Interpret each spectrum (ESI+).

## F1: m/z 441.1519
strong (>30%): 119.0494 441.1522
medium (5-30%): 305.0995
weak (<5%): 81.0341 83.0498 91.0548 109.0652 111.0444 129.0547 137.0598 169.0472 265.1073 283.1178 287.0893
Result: Likely formula C22H26O8 ([M+Na]+, ion C22H26NaO8+). RT 451 s.

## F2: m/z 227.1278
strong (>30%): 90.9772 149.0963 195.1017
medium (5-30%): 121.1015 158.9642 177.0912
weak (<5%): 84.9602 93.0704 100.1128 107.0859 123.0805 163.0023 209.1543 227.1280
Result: Likely formula C12H18O4 ([M+H]+, ion C12H19O4+). RT 460 s.

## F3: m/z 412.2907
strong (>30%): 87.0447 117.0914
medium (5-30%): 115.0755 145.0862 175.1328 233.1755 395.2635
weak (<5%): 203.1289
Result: Fragments: 117.0914 C6H13O2+, 87.0447 C4H7O2+. Likely formula C19H38O8 ([M+NH4]+, ion C19H42NO8+). RT 460 s.
Structure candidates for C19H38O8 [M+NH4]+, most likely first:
  CC(O)COC(C)COC(C)COC(C)COC(C)COC(C)COC=O (in silico): 0.14
  CC(COC(C)COC(C)COC(C)COC(C)COC(C)CO)OC=O (in silico): 0.06
  other: 0.80

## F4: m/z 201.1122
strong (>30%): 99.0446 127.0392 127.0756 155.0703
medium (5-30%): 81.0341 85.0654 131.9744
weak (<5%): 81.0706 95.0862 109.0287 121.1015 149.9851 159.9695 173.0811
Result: Fragment formulas: 127.0756 C7H11O2+, 127.0392 C6H7O3+, 99.0446 C5H7O2+. Likely formula C10H16O4 ([M+H]+, ion C10H17O4+). RT 469 s.

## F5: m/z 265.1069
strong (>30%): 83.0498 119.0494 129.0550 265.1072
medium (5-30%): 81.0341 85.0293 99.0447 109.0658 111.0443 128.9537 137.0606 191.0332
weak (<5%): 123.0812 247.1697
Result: Composition C14H17O5+; not identified further. RT 447 s.
Structure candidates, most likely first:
  Cc1ccc(C(=O)OC2COC3C(O)COC23)cc1 as [M+H]+: 0.13
  Cc1ccc(C(=O)OCC(O)C(O)C(O)C(O)CO)cc1 as [M+H-2H2O]+: 0.04
  other: 0.83

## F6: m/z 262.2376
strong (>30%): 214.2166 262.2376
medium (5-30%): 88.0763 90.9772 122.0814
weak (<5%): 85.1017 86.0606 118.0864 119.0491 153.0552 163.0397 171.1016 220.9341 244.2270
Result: Tentative composition C14H32NO3+. RT 446 s.

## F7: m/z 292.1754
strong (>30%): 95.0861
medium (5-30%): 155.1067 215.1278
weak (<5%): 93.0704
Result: Likely formula C13H22O6 ([M+NH4]+, ion C13H26NO6+). Class: Carboxylic acids and derivatives. RT 472 s.

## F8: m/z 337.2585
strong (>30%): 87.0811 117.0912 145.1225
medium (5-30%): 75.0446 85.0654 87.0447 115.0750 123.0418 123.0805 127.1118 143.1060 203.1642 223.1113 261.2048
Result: Likely formula C17H36O6 ([M+H]+, ion C17H37O6+). RT 454 s.
Structure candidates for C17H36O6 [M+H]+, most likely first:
  CCOCC(C)OCC(C)OCC(C)OCC(C)OCC(C)O: 0.34
  CCOC(C)COC(C)COC(C)COC(C)COC(C)CO: 0.08
  other: 0.58

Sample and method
Mass spectrometer: Q Exactive
Run type: blank
Method: positive mode
Project: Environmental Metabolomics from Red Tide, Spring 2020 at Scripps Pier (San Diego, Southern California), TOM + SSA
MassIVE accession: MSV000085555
